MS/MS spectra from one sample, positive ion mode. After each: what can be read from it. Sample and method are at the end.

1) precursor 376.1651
++++ (above 50% of base peak): 300.150 [C17H19FN3O+ loss of C2H4O3] 330.158 [C18H21FN3O2+ loss of CH2O2] | +++ (20-50%): 344.139 [C18H19FN3O3+ loss of CH4O] | ++ (5-20%): 229.076 231.091 257.107 272.114 285.127 [C18H18FO2+ loss of CH5N3O2] 301.153 302.128 302.164 [C17H21FN3O+ loss of C2H2O3] 314.163 [C18H21FN3O+ loss of CH2O3] 315.171 331.161 348.136 359.159 376.163 [C19H23FN3O4+ (precursor)] | + (below 5%): 215.060 230.094 239.116 243.094 244.096 258.112 270.099 286.133 295.167 332.170 345.139 358.155
Annotation: Likely formula C19H22FN3O4 ([M+H]+, ion C19H23FN3O4+). Likely class: Quinolines and derivatives. Elutes at 221 s.
Possible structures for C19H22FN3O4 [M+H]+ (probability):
CC[N+]1([O-])CCN(c2cc3c(cc2F)c(=O)c(C(=O)O)cn3C2CC2)CC1: 38%
CC1CCc2c(N3CC[N+](C)([O-])CC3)c(F)cc3c(=O)c(C(=O)O)cn1c23 (in silico): 4%
not listed: 58%

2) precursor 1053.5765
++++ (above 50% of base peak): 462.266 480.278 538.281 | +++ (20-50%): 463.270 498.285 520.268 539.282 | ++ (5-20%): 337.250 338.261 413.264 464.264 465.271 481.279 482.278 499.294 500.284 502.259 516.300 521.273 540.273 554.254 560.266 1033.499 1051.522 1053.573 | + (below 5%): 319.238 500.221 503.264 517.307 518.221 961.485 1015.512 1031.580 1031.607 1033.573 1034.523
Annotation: Composition C52H90N2NaO14S2+; not identified further. Likely class: Steroids and steroid derivatives. Elutes at 249 s.

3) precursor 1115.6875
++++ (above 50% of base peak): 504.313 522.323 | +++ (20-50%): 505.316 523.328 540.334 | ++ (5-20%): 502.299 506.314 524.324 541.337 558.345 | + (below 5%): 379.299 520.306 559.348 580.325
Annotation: Composition C58H103N2O14S2+; not identified further. Likely class: Steroids and steroid derivatives. Elutes at 290 s.
Possible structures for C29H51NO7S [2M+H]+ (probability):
CC(CCCC(C)C1CCC2C3C(O)CC4CC(O)CCC4(C)C3CC(O)C12C)C(=O)NCCS(=O)(=O)O: 30%
CC(CCCC(C)C1CCC2C3C(O)CC4CC(O)CC(O)C4(C)C3CCC12C)C(=O)NCCS(=O)(=O)O: 4%
not listed: 66%

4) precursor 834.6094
++++ (above 50% of base peak): 355.261 [C24H35O2+] 373.271 [C24H37O3+] | +++ (20-50%): 356.264 374.275 426.318 [C24H44NO5+] | ++ (5-20%): 391.281 [C24H39O4+] 427.321 | + (below 5%): 337.250 [C24H33O+] 357.269 375.277 431.275
Annotation: Composition C48H84NO10+; not identified further. Elutes at 298 s.

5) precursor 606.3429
++++ (above 50% of base peak): 148.002 552.312 | +++ (20-50%): 553.314 | ++ (5-20%): 149.996 [C5H5NNaOS+] 427.295 532.336 554.317 570.320 571.333 588.333 [C31H51NNaO6S+ loss of H2O] | + (below 5%): 253.196 444.219 552.187 555.319 572.334 589.318
Annotation: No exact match. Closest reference: (((3a,7a,14a)-3,7,14-trihydroxy-24-oxocholan-24-yl)amino)ethanesulfonic acid, CC(CCC(=O)NCCS(=O)(=O)O)C1CCC2(O)C3C(O)CC4CC(O)CCC4(C)C3CCC12C ([M+Na]+ 538.2809), shifted by +68.0626 (+C5H8). Ion C31H53NNaO7S+, neutral C31H53NO7S. Treat the relationship as a lead only. Elutes at 318 s.

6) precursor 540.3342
++++ (above 50% of base peak): 175.147 [C13H19+] 201.161 [C15H21+] 215.178 [C16H23+] 379.295 [C27H39O+] 504.312 [C29H46NO4S+ loss of 2 H2O] 505.301 506.329 | +++ (20-50%): 126.019 133.098 145.097 147.115 [C11H15+] 149.130 [C11H17+] 159.114 161.131 [C12H17+] 173.132 [C13H17+] 185.128 187.143 189.163 [C14H21+] 199.146 [C15H19+] 213.162 [C16H21+] 227.179 229.194 [C17H25+] 241.193 [C18H25+] 248.093 [C10H18NO4S+] 255.209 [C19H27+] 283.241 351.305 380.301 381.315 | ++ (5-20%): 109.099 [C8H13+] 121.098 203.179 [C15H23+] 243.208 [C18H27+] 250.109 [C10H20NO4S+] 459.350 507.326
Annotation: Composition C29H50NO6S+; not identified further. Elutes at 322 s.

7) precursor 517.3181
++++ (above 50% of base peak): 463.284 [C27H43O4S+ loss of 3 H2O] | +++ (20-50%): 213.164 227.179 365.317 383.327 [C24H47OS+] 464.293 | ++ (5-20%): 107.082 126.020 133.098 145.099 [C11H13+] 147.111 157.102 159.114 161.130 [C12H17+] 171.114 [C13H15+] 173.133 [C13H17+] 185.132 [C14H17+] 199.146 [C15H19+] 201.168 208.062 215.176 [C16H23+] 227.145 [C13H23OS+] 241.176 [C14H25O3+] 241.194 254.199 255.208 [C19H27+] 271.236 319.244 337.248 [C24H33O+] 338.253 355.195 366.321 369.208 [C20H33O4S+] 384.333 462.266 465.280 [C23H45O7S+ loss of C4H4]
Annotation: Likely formula C27H48O7S ([M+H]+, ion C27H49O7S+). Elutes at 326 s.
Possible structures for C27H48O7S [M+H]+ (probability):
CC(CCCC(C)C1CCC2C3C(O)CC4CC(O)CCC4(C)C3CC(O)C12C)COS(=O)(=O)O (in silico): 13%
not listed: 87%

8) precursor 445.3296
++++ (above 50% of base peak): 427.318 [C28H43O3+ loss of H2O] | +++ (20-50%): 127.107 143.082 145.098 147.113 159.114 [C12H15+] 171.113 173.131 [C13H17+] 199.148 [C15H19+] 201.162 [C15H21+] 211.148 [C16H19+] 213.163 [C16H21+] 241.197 253.196 254.201 255.209 [C19H27+] 267.211 [C20H27+] 381.319 428.324 | ++ (5-20%): 105.068 [C8H9+] 107.086 [C8H11+] 121.099 [C9H13+] 131.083 133.099 [C10H13+] 135.115 [C10H15+] 175.148 [C13H19+] 185.134 187.145 [C14H19+] 203.176 214.166 215.178 [C16H23+] 227.174 239.179 [C18H23+] 319.226 [C20H31O3+] 365.323 409.314
Annotation: Likely formula C28H48O6 ([M+H-2H2O]+, ion C28H45O4+). Likely class: Steroids and steroid derivatives. Elutes at 329 s.

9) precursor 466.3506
++++ (above 50% of base peak): 395.292 [C27H39O2+ loss of H9NO3] | +++ (20-50%): 396.298 | ++ (5-20%): 104.104 145.099 [C11H13+] 157.098 [C12H13+] 159.112 161.129 184.070 185.127 197.131 [C15H17+] 211.145 [C16H19+] 213.162 [C16H21+] 225.162 [C17H21+] 252.185 253.190 395.213 397.301 413.303 [C27H41O3+ loss of 2 H2O + NH3] | + (below 5%): 107.078 125.002 131.084 [C10H11+] 147.113 171.114 [C13H15+] 173.127 183.116 199.146 215.184 239.177 255.208 281.230 282.235 301.217 315.229 351.296 377.285 414.313
Annotation: Composition C27H48NO5+; not identified further. Likely class: Steroids and steroid derivatives. Elutes at 340 s.
Possible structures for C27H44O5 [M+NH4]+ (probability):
CC(=CCCC(C)C1CCC2C3C(O)CC4CC(O)CCC4(C)C3CC(O)C12C)C(=O)O: 15%
not listed: 85%

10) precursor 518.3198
++++ (above 50% of base peak): 459.248 [C21H41NaO7P+ loss of C3H9N] | +++ (20-50%): 104.104 146.980 [C2H5NaO4P+] 313.270 [C19H37O3+] 460.248 | ++ (5-20%): 462.266 518.320 [C24H50NNaO7P+ (precursor)] | + (below 5%): 184.070 314.272 337.251 415.222 461.249
Annotation: Lipid LPC 16:0 (C24H50NO7P, [M+Na]+); chains and positions are not fixed. Elutes at 354 s.

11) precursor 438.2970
++++ (above 50% of base peak): 266.282 [C18H36N+] | +++ (20-50%): 267.286 | ++ (5-20%): 284.295 [C18H38NO+] 364.256 [C18H39NO4P+ loss of C3H6O2] | + (below 5%): 125.004 266.223 367.298 438.303
Annotation: Tentative: LPE O-16:1 (C21H44NO6P, [M+H]+). (ether lysophosphatidylethanolamine). Elutes at 356 s.

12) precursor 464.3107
++++ (above 50% of base peak): 292.299 [C20H38N+] | +++ (20-50%): 293.300 310.308 [C20H40NO+] | ++ (5-20%): 109.097 147.114 149.131 [C11H17+] 390.284 464.316 | + (below 5%): 123.111 173.128 189.168 215.171 292.227 293.250 311.312 393.315 446.290
Annotation: Likely formula C23H46NO6P ([M+H]+, ion C23H47NO6P+). Likely class: Glycerophospholipids. Elutes at 370 s.
Possible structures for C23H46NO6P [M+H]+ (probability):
CCCCCC=CCC=CCCCCCCCCNCCOP(=O)(O)OCC(O)CO (in silico): 14%
not listed: 86%

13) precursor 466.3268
++++ (above 50% of base peak): 294.310 [C20H40N+] | +++ (20-50%): 295.318 312.322 [C20H42NO+] | ++ (5-20%): 155.005 289.160 313.322 392.289 [C20H43NO4P+ loss of C3H6O2] 448.317 [C23H47NO5P+ loss of H2O] 463.298 466.322 [C23H49NO6P+ (precursor)] | + (below 5%): 109.101 312.257
Annotation: Likely formula C23H48NO6P ([M+H]+, ion C23H49NO6P+). Likely class: Glycerophospholipids. Elutes at 392 s.
Possible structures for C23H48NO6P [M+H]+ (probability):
CCCCCCCCC=CCCCCCCCCNCCOP(=O)(O)OCC(O)CO (in silico): 9%
not listed: 91%

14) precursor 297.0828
++++ (above 50% of base peak): 279.072 [C14H10F3N2O+ loss of H2O] | +++ (20-50%): 297.082 [C14H12F3N2O2+ (precursor)] | ++ (5-20%): 264.048 280.076 | + (below 5%): 259.066
Annotation: Flunixin, C14H11F3N2O2, [M+H]+, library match (level 2). SMILES FC(F)(F)c1cccc(Nc2ncccc2C(=O)O)c1C. Elutes at 418 s.

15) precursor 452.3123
++++ (above 50% of base peak): 452.312 [C27H43NNaO3+ (precursor)] | +++ (20-50%): 188.066 [C9H11NNaO2+] | + (below 5%): 189.070 385.254
Annotation: Likely formula C27H43NO3 ([M+Na]+, ion C27H43NNaO3+). Likely class: Carboxylic acids and derivatives. This ion alone may not settle the call. Elutes at 454 s.

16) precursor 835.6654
++++ (above 50% of base peak): 652.598 776.589 [C44H84NNaO6P+ loss of C3H9N] | +++ (20-50%): 146.980 653.603 777.593 835.667 [C47H93N2NaO6P+ (precursor)] | ++ (5-20%): 184.072 654.609 778.605 [C44H86NNaO6P+ loss of C3H7N] | + (below 5%): 655.615 779.606
Annotation: Lipid SM 42:2;O2 (C47H93N2O6P, [M+Na]+); chains and positions are not fixed. Elutes at 458 s.

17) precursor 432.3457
++++ (above 50% of base peak): 120.078 | +++ (20-50%): 166.084 [C9H12NO2+] | ++ (5-20%): 121.083 131.046 | + (below 5%): 103.048 149.041 158.964 166.048 167.085
Annotation: [M+H]+ of C27H45NO3; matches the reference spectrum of CCCCCCCCCCCCCCCCCC(=O)NC(Cc1ccccc1)C(=O)O. Branching and double-bond position are not determined by this spectrum. Elutes at 477 s.

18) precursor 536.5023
++++ (above 50% of base peak): 236.236 [C16H30N+] 264.267 [C18H34N+] | +++ (20-50%): 265.266 | ++ (5-20%): 135.000 224.234 [C15H30N+] 237.236 252.270 254.244 [C16H32NO+] 282.276 [C18H36NO+] 534.482 | + (below 5%): 200.953 250.247 264.197 283.274 284.296
Annotation: Level 3: Cer 34:2;O2 | C34H65NO3 | [M+H]+. Elutes at 545 s.

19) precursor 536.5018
++++ (above 50% of base peak): 236.235 [C16H30N+] 264.266 [C18H34N+] | ++ (5-20%): 135.002 200.947 224.236 [C15H30N+] 225.237 237.237 252.264 254.243 [C16H32NO+] 256.264 265.269 282.276 [C18H36NO+] 534.469 | + (below 5%): 147.993 253.271 255.237 533.459 534.358
Annotation: Fragments are those of a ceramide. Mass fits Cer 34:2;O2, C34H65NO3, as [M+H]+. Elutes at 547 s.

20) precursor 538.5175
++++ (above 50% of base peak): 264.266 [C18H34N+] | +++ (20-50%): 236.233 | ++ (5-20%): 200.951 237.239 252.269 254.247 [C16H32NO+] 265.267 282.279 [C18H36NO+] | + (below 5%): 224.233 256.259
Annotation: [M+H]+ of Cer 18:1;O2/16:0, C34H67NO3 (rule-based lipid annotation). Double-bond positions are not determined. Elutes at 565 s.

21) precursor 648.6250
++++ (above 50% of base peak): 264.265 [C18H34N+] | +++ (20-50%): 265.271 | ++ (5-20%): 252.267 [C17H34N+] 282.274 [C18H36NO+] | + (below 5%): 158.958 176.066 283.284 646.573
Annotation: Head-group and chain ions give ceramide: Cer 18:1;O2/24:1, C42H81NO3, [M+H]+. Double-bond positions are not determined. Elutes at 690 s.

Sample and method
Source given for the study: animalia
Mass spectrometer: maXis
Preparation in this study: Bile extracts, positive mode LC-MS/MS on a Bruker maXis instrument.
Material: bile
Method: positive mode LC-MS/MS, maXis
Study: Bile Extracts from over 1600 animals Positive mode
